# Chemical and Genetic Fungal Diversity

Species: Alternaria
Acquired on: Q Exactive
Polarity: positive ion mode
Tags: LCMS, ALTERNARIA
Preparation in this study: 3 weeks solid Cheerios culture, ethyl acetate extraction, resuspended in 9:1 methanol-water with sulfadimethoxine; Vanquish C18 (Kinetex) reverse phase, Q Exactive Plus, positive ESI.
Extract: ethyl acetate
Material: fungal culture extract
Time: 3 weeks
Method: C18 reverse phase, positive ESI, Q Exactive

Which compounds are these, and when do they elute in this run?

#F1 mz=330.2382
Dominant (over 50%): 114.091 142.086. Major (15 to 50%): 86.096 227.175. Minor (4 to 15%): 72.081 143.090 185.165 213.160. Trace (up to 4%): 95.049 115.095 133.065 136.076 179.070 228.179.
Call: Ion C16H32N3O4+, likely [M+H]+ of C16H31N3O4; structure open. Confidence 0.86. RT = 2.5 min.
Structure candidates for C16H31N3O4 [M+H]+, most likely first: Leu-Val-Val, CC(C)CC(N)C(=O)NC(C(=O)NC(C(=O)O)C(C)C)C(C)C (0.06) | Ile-Val-Val, CCC(C)C(N)C(=O)NC(C(=O)NC(C(=O)O)C(C)C)C(C)C (0.05) | not listed (0.89)
Annotated peaks: 227.175: C12H23N2O2+ | 213.160: C11H21N2O2+ | 185.165: C10H21N2O+ | 142.086: C7H12NO2+ | 114.091: C6H12NO+ | 86.096: C5H12N+ | 72.081: C4H10N+

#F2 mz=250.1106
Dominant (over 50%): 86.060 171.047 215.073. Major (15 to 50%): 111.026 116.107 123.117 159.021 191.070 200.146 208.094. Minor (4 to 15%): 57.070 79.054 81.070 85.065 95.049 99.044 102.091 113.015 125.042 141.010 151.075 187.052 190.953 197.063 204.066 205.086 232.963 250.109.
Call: Ion formula C10H20NO4S+; adduct and structure open. Confidence 0.93. RT = 1.3 min.
Annotated peaks: 250.109: C10H20NO4S+ (precursor) | 215.073: C10H15O3S+ (H2O + NH3 lost) | 197.063: C10H13O2S+ (2 H2O + NH3 lost) | 171.047: C8H11O2S+ (C2H9NO2 lost) | 151.075: C9H11O2+ (CH9NO2S lost) | 125.042: C7H9S+ | 123.117: C9H15+ | 111.026: C6H7S+ | 99.044: C5H7O2+ | 95.049: C6H7O+ | 85.065: C5H9O+ | 81.070: C6H9+ | 79.054: C6H7+ | 57.070: C4H9+

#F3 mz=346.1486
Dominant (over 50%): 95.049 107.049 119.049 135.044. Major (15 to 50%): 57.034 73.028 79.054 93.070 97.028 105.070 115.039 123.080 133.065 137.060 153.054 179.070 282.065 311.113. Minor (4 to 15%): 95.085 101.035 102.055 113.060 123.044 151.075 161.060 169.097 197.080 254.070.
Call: Ion C15H24NO8+, likely [M+NH4]+ of C15H20O8; structure open. Confidence 0.99. RT = 2.7 min.
Annotated peaks: 311.113: C15H19O7+ (H2O + NH3 lost) | 197.080: C10H13O4+ | 179.070: C10H11O3+ | 161.060: C10H9O2+ | 153.054: C8H9O3+ | 151.075: C9H11O2+ | 137.060: C8H9O2+ | 135.044: C8H7O2+ | 133.065: C9H9O+ | 123.080: C8H11O+ | 123.044: C7H7O2+ | 119.049: C8H7O+ | 115.039: C5H7O3+ | 113.060: C6H9O2+ | 107.049: C7H7O+ | 105.070: C8H9+ | 97.028: C5H5O2+ | 95.085: C7H11+ | 95.049: C6H7O+ | 93.070: C7H9+ | 79.054: C6H7+ | 73.028: C3H5O2+ | 57.034: C3H5O+

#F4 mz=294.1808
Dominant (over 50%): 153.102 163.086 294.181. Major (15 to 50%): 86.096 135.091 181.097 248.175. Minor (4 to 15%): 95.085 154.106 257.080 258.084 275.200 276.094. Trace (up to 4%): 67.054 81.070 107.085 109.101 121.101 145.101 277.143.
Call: Ion C15H24N3O3+, likely [M+H]+ of C15H23N3O3; structure open. Confidence 0.82. RT = 3.9 min.
Annotated peaks: 294.181: C15H24N3O3+ (precursor) | 248.175: C14H22N3O+ (CH2O2 lost) | 181.097: C9H13N2O2+ | 163.086: C9H11N2O+ | 153.102: C8H13N2O+ | 135.091: C8H11N2+ | 95.085: C7H11+ | 86.096: C5H12N+

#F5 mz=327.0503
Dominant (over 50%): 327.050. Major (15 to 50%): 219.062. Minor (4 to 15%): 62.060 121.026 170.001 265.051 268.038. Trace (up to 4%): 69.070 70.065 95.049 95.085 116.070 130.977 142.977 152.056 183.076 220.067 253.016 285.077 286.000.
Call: Ion C12H16NaO7S+, likely [M+Na]+ of C12H16O7S; structure open. Confidence 0.96. RT = 0.8 min.
Annotated peaks: 327.050: C12H16NaO7S+ (precursor) | 268.038: C10H13NaO5S+• | 265.051: C11H14NaO4S+ (CH2O3 lost) | 253.016: C11H9O5S+ (CH7NaO2 lost) | 219.062: C10H12NaO4+ | 142.977: C3H4NaO3S+ | 130.977: C2H4NaO3S+ | 121.026: C5H6NaO2+ | 95.085: C7H11+ | 95.049: C6H7O+ | 69.070: C5H9+

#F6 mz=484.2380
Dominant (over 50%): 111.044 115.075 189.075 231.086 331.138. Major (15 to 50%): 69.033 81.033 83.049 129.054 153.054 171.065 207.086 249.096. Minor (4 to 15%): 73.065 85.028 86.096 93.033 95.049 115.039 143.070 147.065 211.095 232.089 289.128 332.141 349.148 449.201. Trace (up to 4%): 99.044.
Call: Ion C20H38NO12+, likely [M+NH4]+ of C20H34O12; structure open. Confidence 1.00. RT = 3.8 min.
Annotated peaks: 449.201: C20H33O11+ (H2O + NH3 lost) | 349.148: C15H25O9+ | 289.128: C13H21O7+ | 249.096: C10H17O7+ | 231.086: C10H15O6+ | 211.095: C11H15O4+ | 207.086: C8H15O6+ | 189.075: C8H13O5+ | 171.065: C8H11O4+ | 153.054: C8H9O3+ | 147.065: C6H11O4+ | 143.070: C7H11O3+ | 129.054: C6H9O3+ | 115.075: C6H11O2+ | 115.039: C5H7O3+ | 111.044: C6H7O2+ | 95.049: C6H7O+ | 93.033: C6H5O+ | 85.028: C4H5O2+ | 83.049: C5H7O+ | 81.033: C5H5O+ | 73.065: C4H9O+ | 69.033: C4H5O+

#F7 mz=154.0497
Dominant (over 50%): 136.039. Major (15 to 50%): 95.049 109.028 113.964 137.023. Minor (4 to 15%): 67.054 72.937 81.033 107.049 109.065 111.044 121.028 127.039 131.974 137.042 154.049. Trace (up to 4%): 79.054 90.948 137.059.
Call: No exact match. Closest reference: 2,5-dihydroxybenzoic acid, O=C(O)c1cc(O)ccc1O ([M+H]+ 155.0339), shifted by -0.9840 (+HN -O). 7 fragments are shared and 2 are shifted. That gives C7H7NO3 ([M+H]+). The link is tentative. RT = 1.1 min.
Annotated peaks: 154.049: C7H8NO3+ (precursor) | 137.023: C7H5O3+ (NH3 lost) | 136.039: C7H6NO2+ (H2O lost) | 127.039: C6H7O3+ (HCN lost) | 111.044: C6H7O2+ (HNCO lost) | 109.028: C6H5O2+ (CH3NO lost) | 81.033: C5H5O+ (C2H3NO2 lost)

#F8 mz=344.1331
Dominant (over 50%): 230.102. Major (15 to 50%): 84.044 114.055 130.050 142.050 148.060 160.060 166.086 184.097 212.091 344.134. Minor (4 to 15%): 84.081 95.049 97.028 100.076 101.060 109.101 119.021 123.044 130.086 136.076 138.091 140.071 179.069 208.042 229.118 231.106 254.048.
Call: Ion formula C15H22NO8+; adduct and structure open. Confidence 0.98. RT = 0.8 min.
Annotated peaks: 344.134: C15H22NO8+ (precursor) | 230.102: C10H16NO5+ | 212.091: C10H14NO4+ | 184.097: C9H14NO3+ | 179.069: C10H11O3+ | 166.086: C9H12NO2+ | 160.060: C6H10NO4+ | 148.060: C5H10NO4+ | 142.050: C6H8NO3+ | 140.071: C7H10NO2+ | 138.091: C8H12NO+ | 136.076: C8H10NO+ | 130.086: C6H12NO2+ | 130.050: C5H8NO3+ | 123.044: C7H7O2+ | 114.055: C5H8NO2+ | 109.101: C8H13+ | 101.060: C5H9O2+ | 100.076: C5H10NO+ | 97.028: C5H5O2+ | 95.049: C6H7O+ | 84.081: C5H10N+ | 84.044: C4H6NO+

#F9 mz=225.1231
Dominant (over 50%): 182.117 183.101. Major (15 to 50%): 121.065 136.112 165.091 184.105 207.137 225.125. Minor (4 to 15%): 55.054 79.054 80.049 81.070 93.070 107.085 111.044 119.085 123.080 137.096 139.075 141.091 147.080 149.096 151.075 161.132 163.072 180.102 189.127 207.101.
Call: Ion C11H17N2O3+, likely [M+H]+ of C11H16N2O3; structure open. Confidence 0.94. RT = 3.4 min.
Structure candidates for C11H16N2O3 [M+H]+, most likely first: Butalbital, C=CCC1(CC(C)C)C(=O)NC(=O)NC1=O (0.17) | Talbutal, C=CCC1(C(C)CC)C(=O)NC(=O)NC1=O (0.04) | not listed (0.79)
Annotated peaks: 225.125: C11H17N2O3+ (precursor) | 183.101: C10H15O3+ (CH2N2 lost) | 182.117: C10H16NO2+ (HNCO lost) | 180.102: C10H14NO2+ (CH3NO lost) | 165.091: C10H13O2+ (CH4N2O lost) | 151.075: C9H11O2+ (C2H6N2O lost) | 149.096: C10H13O+ (CH4N2O2 lost) | 147.080: C10H11O+ (CH6N2O2 lost) | 141.091: C8H13O2+ (C3H4N2O lost) | 139.075: C8H11O2+ (C3H6N2O lost) | 137.096: C9H13O+ (C2H4N2O2 lost) | 136.112: C9H14N+ (C2H3NO3 lost) | 123.080: C8H11O+ | 121.065: C8H9O+ | 119.085: C9H11+ | 111.044: C6H7O2+ | 107.085: C8H11+ | 93.070: C7H9+ | 81.070: C6H9+ | 80.049: C5H6N+ | 79.054: C6H7+ | 55.054: C4H7+

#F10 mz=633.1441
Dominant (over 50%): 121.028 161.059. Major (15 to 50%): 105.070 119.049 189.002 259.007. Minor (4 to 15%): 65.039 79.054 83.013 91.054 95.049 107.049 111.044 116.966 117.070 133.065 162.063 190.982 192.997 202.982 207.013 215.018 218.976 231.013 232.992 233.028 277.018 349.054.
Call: Best formula C29H28O16 as [M+H]+; not identified further. RT = 1.9 min.
Annotated peaks: 349.054: C16H13O9+ | 277.018: C9H9O10+ | 259.007: C9H7O9+ | 233.028: C8H9O8+ | 232.992: C7H5O9+ | 231.013: C8H7O8+ | 215.018: C8H7O7+ | 207.013: C6H7O8+ | 192.997: C5H5O8+ | 190.982: C5H3O8+ | 189.002: C6H5O7+ | 161.059: C10H9O2+ | 133.065: C9H9O+ | 121.028: C7H5O2+ | 119.049: C8H7O+ | 117.070: C9H9+ | 111.044: C6H7O2+ | 107.049: C7H7O+ | 105.070: C8H9+ | 95.049: C6H7O+ | 91.054: C7H7+ | 83.013: C4H3O2+ | 79.054: C6H7+ | 65.039: C5H5+

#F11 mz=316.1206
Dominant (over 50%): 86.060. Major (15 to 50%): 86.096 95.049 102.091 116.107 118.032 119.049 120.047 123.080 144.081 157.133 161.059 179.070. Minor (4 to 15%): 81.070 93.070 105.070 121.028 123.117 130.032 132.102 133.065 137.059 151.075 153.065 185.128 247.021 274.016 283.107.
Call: Ion C14H22NO5S+, likely [M+H]+ of C14H21NO5S; structure open. Confidence 0.80. RT = 3.0 min.
Annotated peaks: 179.070: C10H11O3+ | 161.059: C10H9O2+ | 151.075: C9H11O2+ | 144.081: C10H10N+ | 137.059: C8H9O2+ | 133.065: C9H9O+ | 132.102: C6H14NO2+ | 130.032: C5H8NOS+ | 123.117: C9H15+ | 123.080: C8H11O+ | 121.028: C7H5O2+ | 120.047: C4H10NOS+ | 119.049: C8H7O+ | 118.032: C4H8NOS+ | 116.107: C6H14NO+ | 105.070: C8H9+ | 102.091: C5H12NO+ | 95.049: C6H7O+ | 93.070: C7H9+ | 86.096: C5H12N+ | 86.060: C4H8NO+ | 81.070: C6H9+

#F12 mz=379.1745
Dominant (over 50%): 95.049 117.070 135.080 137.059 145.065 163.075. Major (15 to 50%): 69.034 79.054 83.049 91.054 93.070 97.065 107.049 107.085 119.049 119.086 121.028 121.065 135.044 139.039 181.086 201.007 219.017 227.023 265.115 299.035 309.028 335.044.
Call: Ion formula C20H27O7+; adduct and structure open. Confidence 0.97. RT = 1.6 min.
Annotated peaks: 181.086: C10H13O3+ | 163.075: C10H11O2+ | 145.065: C10H9O+ | 139.039: C7H7O3+ | 137.059: C8H9O2+ | 135.080: C9H11O+ | 135.044: C8H7O2+ | 121.065: C8H9O+ | 121.028: C7H5O2+ | 119.086: C9H11+ | 119.049: C8H7O+ | 117.070: C9H9+ | 107.085: C8H11+ | 107.049: C7H7O+ | 97.065: C6H9O+ | 95.049: C6H7O+ | 93.070: C7H9+ | 91.054: C7H7+ | 83.049: C5H7O+ | 79.054: C6H7+ | 69.034: C4H5O+

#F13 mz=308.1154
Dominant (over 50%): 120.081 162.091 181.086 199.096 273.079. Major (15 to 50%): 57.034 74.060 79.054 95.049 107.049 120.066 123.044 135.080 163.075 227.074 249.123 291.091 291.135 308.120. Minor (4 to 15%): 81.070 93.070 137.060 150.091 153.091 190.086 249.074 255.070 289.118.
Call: Ion formula C12H22NO6S+; adduct and structure open. Confidence 0.99. RT = 2.9 min.
Annotated peaks: 273.079: C12H17O5S+ (H2O + NH3 lost) | 227.074: C11H15O3S+ (CH7NO3 lost) | 199.096: C10H15O4+ | 190.086: C11H12NO2+ | 181.086: C10H13O3+ | 163.075: C10H11O2+ | 162.091: C10H12NO+ | 153.091: C9H13O2+ | 150.091: C9H12NO+ | 137.060: C8H9O2+ | 135.080: C9H11O+ | 123.044: C7H7O2+ | 107.049: C7H7O+ | 95.049: C6H7O+ | 93.070: C7H9+ | 81.070: C6H9+ | 79.054: C6H7+ | 57.034: C3H5O+

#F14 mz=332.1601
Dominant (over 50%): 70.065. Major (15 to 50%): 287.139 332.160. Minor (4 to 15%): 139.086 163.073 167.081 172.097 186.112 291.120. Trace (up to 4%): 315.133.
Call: Ion C17H22N3O4+, likely [M+H]+ of C17H21N3O4; structure open. Confidence 0.91. RT = 3.8 min.
Structure candidates for C17H21N3O4 [M+H]+, most likely first: C=C(NC(=O)C1CCCN1)C(=O)NC(Cc1ccccc1)C(=O)O (in silico) (0.11) | not listed (0.89)
Annotated peaks: 332.160: C17H22N3O4+ (precursor) | 287.139: C16H19N2O3+ (CH3NO lost) | 186.112: C9H16NO3+ | 172.097: C8H14NO3+ | 167.081: C8H11N2O2+ | 139.086: C7H11N2O+ | 70.065: C4H8N+

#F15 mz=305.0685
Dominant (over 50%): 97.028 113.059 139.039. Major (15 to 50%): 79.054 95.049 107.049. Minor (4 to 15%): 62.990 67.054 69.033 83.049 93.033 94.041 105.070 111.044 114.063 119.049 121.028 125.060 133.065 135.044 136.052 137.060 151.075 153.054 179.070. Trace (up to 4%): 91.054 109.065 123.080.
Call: Ion C12H17O7S+, likely [M+H]+ of C12H16O7S; structure open. Another ion of the same compound would help confirm this. Confidence 0.75. RT = 0.6 min.
Annotated peaks: 179.070: C10H11O3+ | 153.054: C8H9O3+ | 151.075: C9H11O2+ | 139.039: C7H7O3+ | 137.060: C8H9O2+ | 135.044: C8H7O2+ | 133.065: C9H9O+ | 125.060: C7H9O2+ | 121.028: C7H5O2+ | 119.049: C8H7O+ | 113.059: C6H9O2+ | 111.044: C6H7O2+ | 107.049: C7H7O+ | 105.070: C8H9+ | 97.028: C5H5O2+ | 95.049: C6H7O+ | 93.033: C6H5O+ | 83.049: C5H7O+ | 79.054: C6H7+ | 69.033: C4H5O+ | 67.054: C5H7+ | 62.990: CH3OS+

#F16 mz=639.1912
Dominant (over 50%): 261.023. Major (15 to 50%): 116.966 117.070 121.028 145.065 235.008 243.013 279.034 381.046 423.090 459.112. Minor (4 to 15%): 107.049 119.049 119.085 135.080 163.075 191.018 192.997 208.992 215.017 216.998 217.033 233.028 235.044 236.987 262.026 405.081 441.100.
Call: C29H35O16+ fits the precursor and fragments; [M+H]+ of C29H34O16. Structure not assigned. RT = 1.5 min.
Annotated peaks: 459.112: C19H23O13+ | 423.090: C19H19O11+ | 405.081: C19H17O10+ | 381.046: C16H13O11+ | 279.034: C9H11O10+ | 261.023: C9H9O9+ | 243.013: C9H7O8+ | 236.987: C6H5O10+ | 235.044: C8H11O8+ | 235.008: C7H7O9+ | 233.028: C8H9O8+ | 216.998: C7H5O8+ | 208.992: C5H5O9+ | 192.997: C5H5O8+ | 191.018: C6H7O7+ | 163.075: C10H11O2+ | 145.065: C10H9O+ | 135.080: C9H11O+ | 121.028: C7H5O2+ | 119.085: C9H11+ | 119.049: C8H7O+ | 117.070: C9H9+ | 107.049: C7H7O+

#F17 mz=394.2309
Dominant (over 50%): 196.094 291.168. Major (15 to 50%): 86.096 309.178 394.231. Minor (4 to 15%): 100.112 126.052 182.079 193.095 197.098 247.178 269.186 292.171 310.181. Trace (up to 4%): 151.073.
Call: Ion C18H33N3NaO5+, likely [M+Na]+ of C18H33N3O5; structure open. Confidence 0.95. RT = 3.7 min.
Annotated peaks: 394.231: C18H33N3NaO5+ (precursor) | 309.178: C14H26N2NaO4+ (C4H7NO lost) | 291.168: C14H24N2NaO3+ | 269.186: C14H25N2O3+ | 247.178: C13H24N2NaO+ | 196.094: C8H15NNaO3+ | 193.095: C8H14N2NaO2+ | 182.079: C7H13NNaO3+ | 126.052: C4H9NNaO2+ | 100.112: C6H14N+ | 86.096: C5H12N+

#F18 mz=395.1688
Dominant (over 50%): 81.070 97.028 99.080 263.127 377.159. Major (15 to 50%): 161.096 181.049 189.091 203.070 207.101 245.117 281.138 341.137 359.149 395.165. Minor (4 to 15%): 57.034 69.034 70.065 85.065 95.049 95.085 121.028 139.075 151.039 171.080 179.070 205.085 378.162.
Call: Ion C20H27O8+, likely [M+H]+ of C20H26O8; structure open. Confidence 0.94. RT = 3.5 min.
Annotated peaks: 395.165: C20H27O8+ (precursor) | 377.159: C20H25O7+ (H2O lost) | 359.149: C20H23O6+ (2 H2O lost) | 341.137: C20H21O5+ (3 H2O lost) | 281.138: C15H21O5+ | 263.127: C15H19O4+ | 245.117: C15H17O3+ | 207.101: C12H15O3+ | 205.085: C12H13O3+ | 203.070: C12H11O3+ | 189.091: C12H13O2+ | 181.049: C9H9O4+ | 179.070: C10H11O3+ | 171.080: C12H11O+ | 161.096: C11H13O+ | 151.039: C8H7O3+ | 139.075: C8H11O2+ | 121.028: C7H5O2+ | 99.080: C6H11O+ | 97.028: C5H5O2+ | 95.085: C7H11+ | 95.049: C6H7O+ | 85.065: C5H9O+ | 81.070: C6H9+ | 69.034: C4H5O+ | 57.034: C3H5O+

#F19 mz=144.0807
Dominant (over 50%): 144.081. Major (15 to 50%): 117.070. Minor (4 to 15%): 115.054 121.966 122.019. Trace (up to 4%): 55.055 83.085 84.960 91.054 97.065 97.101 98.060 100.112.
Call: Ion formula C10H10N+; adduct and structure open. Confidence 1.00. RT = 3.5 min.
Annotated peaks: 144.081: C10H10N+ (precursor) | 117.070: C9H9+ (HCN lost) | 115.054: C9H7+ (CH3N lost) | 91.054: C7H7+ (C3H3N lost) | 55.055: C4H7+ (C6H3N lost)

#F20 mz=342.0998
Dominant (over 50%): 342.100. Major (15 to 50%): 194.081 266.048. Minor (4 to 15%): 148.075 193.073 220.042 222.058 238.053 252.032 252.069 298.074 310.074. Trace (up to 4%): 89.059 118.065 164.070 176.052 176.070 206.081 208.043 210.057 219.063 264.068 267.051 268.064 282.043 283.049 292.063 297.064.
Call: Ion formula probably C15H20NO6S+. Confidence 0.78. RT = 2.5 min.
Annotated peaks: 342.100: C15H20NO6S+ (precursor) | 310.074: C14H16NO5S+ (CH4O lost) | 298.074: C13H16NO5S+ (C2H4O lost) | 292.063: C14H14NO4S+ (CH6O2 lost) | 268.064: C12H14NO4S+ (C3H6O2 lost) | 266.048: C12H12NO4S+ (C3H8O2 lost) | 264.068: C13H14NO3S+ (C2H6O3 lost) | 252.069: C12H14NO3S+ (C3H6O3 lost) | 252.032: C11H10NO4S+ (C4H10O2 lost) | 238.053: C11H12NO3S+ | 222.058: C11H12NO2S+ | 220.042: C11H10NO2S+ | 210.057: C10H12NO2S+ | 208.043: C10H10NO2S+ | 206.081: C11H12NO3+ | 194.081: C10H12NO3+ | 193.073: C10H11NO3+• | 164.070: C9H10NO2+ | 148.075: C9H10NO+
